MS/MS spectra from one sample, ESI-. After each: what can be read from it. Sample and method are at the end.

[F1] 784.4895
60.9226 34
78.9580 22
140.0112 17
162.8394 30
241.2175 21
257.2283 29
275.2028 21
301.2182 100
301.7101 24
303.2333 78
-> Fragments are those of a phosphatidylethanolamine. Mass fits PE 20:4_20:5, C45H72NO8P, as [M-H]-. Observed at 494 s.
Assigned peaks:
  303.2333: C20H31O2-
  301.2182: C20H29O2-
  275.2028: C18H27O2-
  257.2283: C19H29-
  241.2175: C15H29O2-
  140.0112: C6H4O4-•

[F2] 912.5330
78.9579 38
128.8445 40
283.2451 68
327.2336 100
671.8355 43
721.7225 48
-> Unknown. Observed at 499 s.

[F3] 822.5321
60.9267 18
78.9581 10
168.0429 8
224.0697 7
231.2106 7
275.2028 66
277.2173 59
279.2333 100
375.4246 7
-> Ion C45H77NO10P-, likely [M+HCOO]- of C44H76NO8P; structure open. Class: Glycerophospholipids. Observed at 491 s.
Assigned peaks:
  279.2333: C18H31O2-
  277.2173: C18H29O2-
  275.2028: C18H27O2-
  224.0697: C7H15NO5P-
  168.0429: C4H11NO4P-

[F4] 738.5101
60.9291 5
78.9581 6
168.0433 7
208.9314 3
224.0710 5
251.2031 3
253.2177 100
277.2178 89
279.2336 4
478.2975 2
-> Ion C41H73NO8P-, likely [M-H]- of C41H74NO8P; structure open. Class: Glycerophospholipids. Observed at 505 s.
Possible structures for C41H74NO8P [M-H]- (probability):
  CCC=CCC=CCC=CCCCCCCCC(=O)OC(COC(=O)CCCCCCCC=CCCCCCC)COP(=O)(O)OCCN(C)C: 23%
  CCC=CCC=CCC=CCCCCCCCC(=O)OCC(COP(=O)(O)OCCN(C)C)OC(=O)CCCCCCCC=CCCCCCC: 16%
  not listed: 61%
Assigned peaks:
  279.2336: C18H31O2-
  277.2178: C18H29O2-
  253.2177: C16H29O2-
  224.0710: C7H15NO5P-
  168.0433: C4H11NO4P-

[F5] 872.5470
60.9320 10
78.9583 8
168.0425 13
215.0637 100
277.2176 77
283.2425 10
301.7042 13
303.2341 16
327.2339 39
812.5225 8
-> PC 18:3_22:6, C48H78NO8P, [M+HCOO]-; phosphatidylcholine by its class-specific fragments. Observed at 501 s.
Assigned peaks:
  327.2339: C22H31O2-
  303.2341: C20H31O2-
  277.2176: C18H29O2-
  168.0425: C8H8O4-•

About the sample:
Species: Danio rerio
Acquired on: Thermo Q Exactive HF-X Orbitrap
Genotype: wild type
Time: 4 weeks
Method: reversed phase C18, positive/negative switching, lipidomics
Material: muscle
Sample: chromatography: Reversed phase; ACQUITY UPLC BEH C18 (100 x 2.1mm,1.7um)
Title: Lipidomics of Tango2 Deficient and Wildtype Zebrafish Muscle Tissue
